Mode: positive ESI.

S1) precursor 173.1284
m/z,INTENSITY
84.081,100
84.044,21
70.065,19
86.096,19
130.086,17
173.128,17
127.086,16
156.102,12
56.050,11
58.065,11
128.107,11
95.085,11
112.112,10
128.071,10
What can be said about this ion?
Ion formula C8H17N2O2+; adduct and structure open. Estimated probability 0.99. tR 5 s.
Peaks:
173.128 C8H17N2O2+ precursor
156.102 C8H14NO2+ (loss of NH3)
130.086 C6H12NO2+ (loss of C2H5N)
128.107 C7H14NO+ (loss of CH3NO)
128.071 C6H10NO2+ (loss of C2H7N)
127.086 C6H11N2O+ (loss of C2H6O)
112.112 C7H14N+ (loss of CH3NO2)
95.085 C7H11+ (loss of CH6N2O2)
86.096 C5H12N+ (loss of C3H5NO2)
84.081 C5H10N+ (loss of C3H7NO2)
84.044 C4H6NO+ (loss of C4H11NO)
70.065 C4H8N+
58.065 C3H8N+
56.050 C3H6N+
Candidates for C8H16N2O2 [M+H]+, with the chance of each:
CC(=O)C(=O)NCCCCCN (in silico) 11%
CCC(=O)C(=O)NCCCCN (in silico) 3%
4,8-diaminooctane-2,3-dione, CC(=O)C(=O)C(N)CCCCN 3%
none of these 83%

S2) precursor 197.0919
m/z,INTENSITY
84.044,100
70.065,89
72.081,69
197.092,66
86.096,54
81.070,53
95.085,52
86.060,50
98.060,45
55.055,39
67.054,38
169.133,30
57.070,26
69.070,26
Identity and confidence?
Ion formula C9H13N2O3+; adduct and structure open. Estimated probability 0.97. tR 5 s.
Peaks:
197.092 C9H13N2O3+ precursor
98.060 C5H8NO+ (loss of C4H5NO2)
95.085 C7H11+
86.060 C4H8NO+
84.044 C4H6NO+
81.070 C6H9+
72.081 C4H10N+
70.065 C4H8N+
69.070 C5H9+
67.054 C5H7+
57.070 C4H9+
55.055 C4H7+

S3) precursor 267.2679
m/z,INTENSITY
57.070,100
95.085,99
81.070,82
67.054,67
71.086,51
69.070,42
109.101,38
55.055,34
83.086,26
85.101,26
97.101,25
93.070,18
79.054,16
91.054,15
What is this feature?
[M+H-H2O]+, C18H36O2, C(CCCCCCC)CCCCCCCCCC(=O)O, stearic acid [level 2] Lipid shorthand: FA 18:0. The spectrum does not place double bonds or branches. tR 6 s.
Peaks:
109.101 C8H13+
97.101 C7H13+
95.085 C7H11+
93.070 C7H9+
85.101 C6H13+
83.086 C6H11+
81.070 C6H9+
79.054 C6H7+
71.086 C5H11+
69.070 C5H9+
67.054 C5H7+
57.070 C4H9+
55.055 C4H7+

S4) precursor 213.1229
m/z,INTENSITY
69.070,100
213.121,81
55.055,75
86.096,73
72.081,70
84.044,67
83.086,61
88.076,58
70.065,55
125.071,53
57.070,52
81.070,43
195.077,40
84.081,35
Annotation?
No confident match or formula. tR 7 s.

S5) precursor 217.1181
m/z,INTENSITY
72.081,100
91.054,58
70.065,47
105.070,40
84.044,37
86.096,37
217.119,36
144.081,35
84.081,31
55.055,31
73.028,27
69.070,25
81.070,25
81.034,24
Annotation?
Ion formula C9H17N2O4+; adduct and structure open. Estimated probability 0.93. tR 10 s.
Peaks:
217.119 C9H17N2O4+ precursor
105.070 C8H9+
91.054 C7H7+
86.096 C5H12N+
84.081 C5H10N+
84.044 C4H6NO+
81.070 C6H9+
81.034 C5H5O+
73.028 C3H5O2+
72.081 C4H10N+
70.065 C4H8N+
69.070 C5H9+
55.055 C4H7+

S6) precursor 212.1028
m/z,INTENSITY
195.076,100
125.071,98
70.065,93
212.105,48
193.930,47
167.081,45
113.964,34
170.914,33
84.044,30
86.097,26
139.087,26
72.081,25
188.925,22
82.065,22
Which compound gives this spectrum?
Ion formula C9H14N3O3+; adduct and structure open. Estimated probability 0.98. tR 13 s.
Peaks:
212.105 C9H14N3O3+ precursor
195.076 C9H11N2O3+ (loss of NH3)
167.081 C8H11N2O2+ (loss of CH3NO)
139.087 C7H11N2O+ (loss of C2H3NO2)
125.071 C6H9N2O+ (loss of C3H5NO2)
86.097 C5H12N+
84.044 C4H6NO+
82.065 C5H8N+
72.081 C4H10N+
70.065 C4H8N+

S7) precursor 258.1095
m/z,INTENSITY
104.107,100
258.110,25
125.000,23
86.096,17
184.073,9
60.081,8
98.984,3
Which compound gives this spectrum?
No annotation. tR 15 s.

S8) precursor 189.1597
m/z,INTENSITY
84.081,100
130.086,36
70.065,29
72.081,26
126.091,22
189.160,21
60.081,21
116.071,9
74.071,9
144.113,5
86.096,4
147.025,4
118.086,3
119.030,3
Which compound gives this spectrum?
Level 3: C9H20N2O2 | [M+H]+ | Nepsilon,nepsilon,nepsilon-trimethyllysine or isomer | C[N+](C)(C)CCCCC(N)C(=O)[O-]. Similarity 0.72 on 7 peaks. tR 18 s.
Peaks:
189.160 C9H21N2O2+ precursor
130.086 C6H12NO2+ (loss of C3H9N)
86.096 C5H12N+
84.081 C5H10N+
60.081 C3H10N+

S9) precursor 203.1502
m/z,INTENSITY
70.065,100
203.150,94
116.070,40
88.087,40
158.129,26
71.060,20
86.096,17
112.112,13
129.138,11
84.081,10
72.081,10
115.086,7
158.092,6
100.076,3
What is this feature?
C8H19N4O2+; most likely C8H18N4O2 as [M+H]+. No structure assigned. Estimated probability 0.99. tR 19 s.
Peaks:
203.150 C8H19N4O2+ precursor
158.129 C7H16N3O+ (loss of CH3NO)
158.092 C6H12N3O2+ (loss of C2H7N)
129.138 C7H17N2+ (loss of CH2N2O2)
116.070 C5H10NO2+ (loss of C3H9N3)
115.086 C5H11N2O+ (loss of C3H8N2O)
112.112 C7H14N+ (loss of CH5N3O2)
88.087 C3H10N3+
86.096 C5H12N+
84.081 C5H10N+
72.081 C4H10N+
71.060 C3H7N2+
70.065 C4H8N+
Candidates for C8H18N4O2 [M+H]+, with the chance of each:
Symmetric dimethylarginine, CN=C(NC)NCCCC(N)C(=O)O 21%
none of these 79%

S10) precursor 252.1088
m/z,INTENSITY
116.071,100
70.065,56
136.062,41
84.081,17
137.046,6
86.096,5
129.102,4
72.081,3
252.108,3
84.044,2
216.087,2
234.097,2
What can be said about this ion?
C10H14N5O3+; most likely C10H13N5O3 as [M+H]+. No structure assigned. Estimated probability 0.93. tR 21 s.
Peaks:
252.108 C10H14N5O3+ precursor
137.046 C5H5N4O+
136.062 C5H6N5+
116.071 C5H10NO2+
84.081 C5H10N+
70.065 C4H8N+
Candidates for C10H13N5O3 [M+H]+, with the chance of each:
Deoxyadenosine, Nc1ncnc2c1ncn2C1CC(O)C(CO)O1 30%
none of these 70%

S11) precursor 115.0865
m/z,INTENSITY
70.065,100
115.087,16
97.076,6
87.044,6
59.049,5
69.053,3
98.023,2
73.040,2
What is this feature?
Ion formula C5H11N2O+; adduct and structure open. Estimated probability 1.00. tR 29 s.
Peaks:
115.087 C5H11N2O+ precursor
97.076 C5H9N2+ (loss of H2O)
70.065 C4H8N+ (loss of CH3NO)
59.049 C3H7O+ (loss of C2H4N2)
Candidates, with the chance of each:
3-aminopiperidin-2-one, NC1CCCNC1=O as [M+H]+ 10%
Ornithine, NCCCC(N)C(=O)O as [M+H-H2O]+ 10%
none of these 80%

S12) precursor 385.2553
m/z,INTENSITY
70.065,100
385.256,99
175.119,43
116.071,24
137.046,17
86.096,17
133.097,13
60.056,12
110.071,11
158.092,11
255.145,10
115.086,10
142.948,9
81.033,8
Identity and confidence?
[M+H]+ of C17H32N6O4; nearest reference CCC(C)C(N)C(=O)N1CCCC1C(=O)NC(CCCN=C(N)N)C(=O)O, or a close isomer. tR 35 s.
Peaks:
385.256 C17H33N6O4+ precursor
255.145 C11H19N4O3+
175.119 C6H15N4O2+
158.092 C6H12N3O2+
116.071 C5H10NO2+
115.086 C5H11N2O+
110.071 C5H8N3+
86.096 C5H12N+
70.065 C4H8N+

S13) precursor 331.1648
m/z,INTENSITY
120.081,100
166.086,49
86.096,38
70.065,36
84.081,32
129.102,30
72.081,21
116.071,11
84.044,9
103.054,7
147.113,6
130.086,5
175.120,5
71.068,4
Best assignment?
Ion formula C18H23N2O4+; adduct and structure open. Class: Carboxylic acids and derivatives. Estimated probability 1.00. tR 36 s.
Peaks:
166.086 C9H12NO2+
147.113 C6H15N2O2+
130.086 C6H12NO2+
129.102 C6H13N2O+
120.081 C8H10N+
116.071 C5H10NO2+
103.054 C8H7+
86.096 C5H12N+
84.081 C5H10N+
84.044 C4H6NO+
72.081 C4H10N+
70.065 C4H8N+
Candidates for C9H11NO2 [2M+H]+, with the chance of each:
Phenylalanine, NC(Cc1ccccc1)C(=O)O 30%
none of these 70%

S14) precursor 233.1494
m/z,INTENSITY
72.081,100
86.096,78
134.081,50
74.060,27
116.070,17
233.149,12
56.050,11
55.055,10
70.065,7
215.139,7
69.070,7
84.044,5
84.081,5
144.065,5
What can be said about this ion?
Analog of ValylIsoleucine (CCC(C)C(NC(=O)C(N)C(C)C)C(=O)O); mass difference +1.9793, +O -CH2. That gives C10H20N2O4 ([M+H]+). The formula is firmer than the structure. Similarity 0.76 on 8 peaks. tR 39 s.
Peaks:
233.149 C10H21N2O4+ precursor
134.081 C5H12NO3+ (loss of C5H9NO)
116.070 C5H10NO2+
86.096 C5H12N+
84.081 C5H10N+
74.060 C3H8NO+
72.081 C4H10N+
70.065 C4H8N+
55.055 C4H7+

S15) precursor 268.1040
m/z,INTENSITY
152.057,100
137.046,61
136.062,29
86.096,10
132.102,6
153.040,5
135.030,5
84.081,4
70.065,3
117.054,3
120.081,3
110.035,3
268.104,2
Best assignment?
C10H14N5O4+; most likely C10H13N5O4 as [M+H]+. No structure assigned. Class: Purine nucleosides. Estimated probability 0.98. tR 44 s.
Peaks:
268.104 C10H14N5O4+ precursor
153.040 C5H5N4O2+
152.057 C5H6N5O+
137.046 C5H5N4O+
136.062 C5H6N5+
135.030 C5H3N4O+
84.081 C5H10N+
Candidates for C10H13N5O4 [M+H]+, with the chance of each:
2'-Deoxyguanosine, N=c1nc(O)c2ncn(C3CC(O)C(CO)O3)c2[nH]1 14%
none of these 86%

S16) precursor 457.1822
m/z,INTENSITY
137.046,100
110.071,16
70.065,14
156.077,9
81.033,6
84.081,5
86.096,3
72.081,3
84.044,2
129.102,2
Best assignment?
Formula C21H24N6O6 ([M+H]+), rings plus double bonds: 13. No structure assigned. tR 50 s.
Peaks:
156.077 C6H10N3O2+
137.046 C5H5N4O+
110.071 C5H8N3+
84.081 C5H10N+
81.033 C5H5O+
70.065 C4H8N+

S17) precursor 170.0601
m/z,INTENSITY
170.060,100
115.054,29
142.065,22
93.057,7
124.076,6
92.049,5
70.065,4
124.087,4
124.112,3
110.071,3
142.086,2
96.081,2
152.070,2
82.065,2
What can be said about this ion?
Ion formula C11H8NO+; adduct and structure open. Estimated probability 1.00. tR 66 s.
Peaks:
170.060 C11H8NO+ precursor
142.065 C10H8N+ (loss of CO)
115.054 C9H7+ (loss of C2HNO)

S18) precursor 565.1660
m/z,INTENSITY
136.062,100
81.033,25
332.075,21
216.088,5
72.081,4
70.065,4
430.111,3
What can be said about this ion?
C20H26N10O8P+; most likely C20H25N10O8P as [M+H]+. No structure assigned. Estimated probability 0.98. tR 70 s.
Peaks:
332.075 C10H15N5O6P+
136.062 C5H6N5+
81.033 C5H5O+
Candidates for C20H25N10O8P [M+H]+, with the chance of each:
dApdA, Nc1ncnc2c1ncn2C1CC(O)C(COP(=O)(O)OC2CC(n3cnc4c(N)ncnc43)OC2CO)O1 26%
Nc1ncnc2c1ncn2C1CC(O)C(COP(=O)(O)OCC2OC(n3cnc4c(N)ncnc43)CC2O)O1 19%
none of these 55%

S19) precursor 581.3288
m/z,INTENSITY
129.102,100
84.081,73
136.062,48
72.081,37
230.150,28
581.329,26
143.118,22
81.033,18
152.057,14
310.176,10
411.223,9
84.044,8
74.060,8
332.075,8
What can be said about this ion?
C27H45N6O8+; most likely C27H44N6O8 as [M+H]+. No structure assigned. Estimated probability 0.97. tR 75 s.
Peaks:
581.329 C27H45N6O8+ precursor
411.223 C19H31N4O6+
310.176 C15H24N3O4+
230.150 C10H20N3O3+
152.057 C5H6N5O+
143.118 C7H15N2O+
136.062 C5H6N5+
129.102 C6H13N2O+
84.081 C5H10N+
84.044 C4H6NO+
81.033 C5H5O+
74.060 C3H8NO+
72.081 C4H10N+
Candidates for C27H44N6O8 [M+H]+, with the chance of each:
CC(N)C(=O)NC(C(=O)NC(C(=O)NC(CCCCN)C(=O)NC(Cc1ccc(O)cc1)C(=O)O)C(C)O)C(C)C (in silico) 17%
none of these 83%

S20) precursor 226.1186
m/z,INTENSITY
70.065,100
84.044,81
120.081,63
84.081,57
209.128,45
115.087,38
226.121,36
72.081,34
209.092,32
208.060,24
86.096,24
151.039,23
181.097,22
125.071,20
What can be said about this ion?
Ion formula C10H16N3O3+; adduct and structure open. Estimated probability 0.94. tR 88 s.
Peaks:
226.121 C10H16N3O3+ precursor
209.092 C10H13N2O3+ (loss of NH3)
181.097 C9H13N2O2+ (loss of CH3NO)
151.039 C8H7O3+ (loss of C2H9N3)
125.071 C6H9N2O+
120.081 C8H10N+
115.087 C5H11N2O+
86.096 C5H12N+
84.081 C5H10N+
84.044 C4H6NO+
72.081 C4H10N+
70.065 C4H8N+
Candidates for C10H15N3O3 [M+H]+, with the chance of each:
5-oxo-N-(pyrrolidine-2-carbonyl)pyrrolidine-2-carboxamide, O=C1CCC(C(=O)NC(=O)C2CCCN2)N1 18%
none of these 82%

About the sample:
Organism: Mus musculus
Mass spectrometer: Q Exactive
Study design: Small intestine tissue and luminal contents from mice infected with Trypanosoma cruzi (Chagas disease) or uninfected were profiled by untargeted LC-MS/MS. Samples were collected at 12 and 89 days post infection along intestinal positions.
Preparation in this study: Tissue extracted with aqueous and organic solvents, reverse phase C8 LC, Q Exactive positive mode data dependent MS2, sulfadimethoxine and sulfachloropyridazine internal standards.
Sample: setting: jejunum; method: C8 reverse phase, positive mode, Q Exactive ddMS2; time: 12 days post infection; health: healthy; material: small intestine tissue; distance from anus: 35 cm; treatment: uninfected control
Study: Mice GIMap Small-Intestine Positive
